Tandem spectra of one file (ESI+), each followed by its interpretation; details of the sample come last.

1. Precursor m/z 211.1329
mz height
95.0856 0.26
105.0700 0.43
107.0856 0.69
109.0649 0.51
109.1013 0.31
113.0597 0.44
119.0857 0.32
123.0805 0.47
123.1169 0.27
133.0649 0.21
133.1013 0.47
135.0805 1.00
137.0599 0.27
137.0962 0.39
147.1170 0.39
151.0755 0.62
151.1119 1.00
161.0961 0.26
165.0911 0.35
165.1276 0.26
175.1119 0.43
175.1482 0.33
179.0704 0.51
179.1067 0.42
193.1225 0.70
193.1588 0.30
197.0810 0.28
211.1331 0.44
Composition C12H19O3+; not identified further. Retention 14.5 min.
Peak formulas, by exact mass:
- 95.0856 C7H11+ loss of C5H8O3
- 105.0700 C8H9+ loss of C4H10O3
- 107.0856 C8H11+ loss of C4H8O3
- 109.0649 C7H9O+ loss of C5H10O2
- 109.1013 C8H13+ loss of C4H6O3
- 113.0597 C6H9O2+ loss of C6H10O
- 119.0857 C9H11+ loss of C3H8O3
- 123.0805 C8H11O+ loss of C4H8O2
- 123.1169 C9H15+ loss of C3H4O3
- 133.0649 C9H9O+ loss of C3H10O2
- 133.1013 C10H13+ loss of C2H6O3
- 135.0805 C9H11O+ loss of C3H8O2
- 137.0599 C8H9O2+ loss of C4H10O
- 137.0962 C9H13O+ loss of C3H6O2
- 147.1170 C11H15+ loss of CH2O2 + H2O
- 151.0755 C9H11O2+ loss of C3H8O
- 151.1119 C10H15O+ loss of C2H4O2
- 161.0961 C11H13O+ loss of CH6O2
- 165.0911 C10H13O2+ loss of C2H6O
- 165.1276 C11H17O+ loss of CH2O2
- 175.1119 C12H15O+ loss of 2 H2O
- 179.1067 C11H15O2+ loss of CH4O
- 193.1225 C12H17O2+ loss of H2O
- 211.1331 C12H19O3+ (precursor)

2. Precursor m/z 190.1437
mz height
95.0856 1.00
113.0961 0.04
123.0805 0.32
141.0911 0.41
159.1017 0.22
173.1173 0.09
Composition C9H20NO3+; not identified further. Retention 14.6 min.
Peak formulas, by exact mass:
- 95.0856 C7H11+ loss of C2H9NO3
- 123.0805 C8H11O+ loss of CH9NO2
- 141.0911 C8H13O2+ loss of CH7NO
- 159.1017 C8H15O3+ loss of CH5N
- 173.1173 C9H17O3+ loss of NH3

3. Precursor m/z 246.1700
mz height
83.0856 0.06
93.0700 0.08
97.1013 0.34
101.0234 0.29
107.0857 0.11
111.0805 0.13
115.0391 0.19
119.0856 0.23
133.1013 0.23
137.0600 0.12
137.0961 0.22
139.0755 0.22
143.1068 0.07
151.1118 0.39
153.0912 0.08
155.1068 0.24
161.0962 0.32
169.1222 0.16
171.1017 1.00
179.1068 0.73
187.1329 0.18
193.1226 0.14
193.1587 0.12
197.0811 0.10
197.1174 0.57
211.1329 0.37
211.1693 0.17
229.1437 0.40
Composition C12H24NO4+; not identified further. Retention 14.5 min.
Peak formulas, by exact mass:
- 83.0856 C6H11+ loss of C6H13NO4
- 93.0700 C7H9+ loss of C5H15NO4
- 97.1013 C7H13+ loss of C5H11NO4
- 101.0234 C4H5O3+ loss of C8H19NO
- 107.0857 C8H11+ loss of C4H13NO4
- 111.0805 C7H11O+ loss of C5H13NO3
- 115.0391 C5H7O3+ loss of C7H17NO
- 119.0856 C9H11+ loss of C3H13NO4
- 133.1013 C10H13+ loss of C2H11NO4
- 137.0961 C9H13O+ loss of C3H11NO3
- 143.1068 C8H15O2+ loss of C4H9NO2
- 151.1118 C10H15O+ loss of C2H9NO3
- 153.0912 C9H13O2+ loss of C3H11NO2
- 155.1068 C9H15O2+ loss of C3H9NO2
- 161.0962 C11H13O+ loss of CH11NO3
- 169.1222 C10H17O2+ loss of C2H7NO2
- 171.1017 C9H15O3+ loss of C3H9NO
- 179.1068 C11H15O2+ loss of CH9NO2
- 187.1329 C10H19O3+ loss of C2H5NO
- 193.1226 C12H17O2+ loss of 2 H2O + NH3
- 197.1174 C11H17O3+ loss of CH7NO
- 211.1329 C12H19O3+ loss of H2O + NH3
- 229.1437 C12H21O4+ loss of NH3

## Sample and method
Listed for the study as a whole: Synechococcus, environmental samples
Instrument: Q Exactive HF
Study design: Interlaboratory comparison of LC-MS/MS analysis of marine dissolved organic matter (DOM) and an algae extract. Samples include an algae extract, a marine DOM sample, and mixtures of the two at different ratios, with QC mix and water blanks.
Preparation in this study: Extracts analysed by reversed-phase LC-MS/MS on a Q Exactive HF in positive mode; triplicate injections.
Method: positive mode LC-MS/MS, Q Exactive HF
Project: DOM Interlab-LCMS 2021 - Lab24
Keywords: InterLab Study, DOM
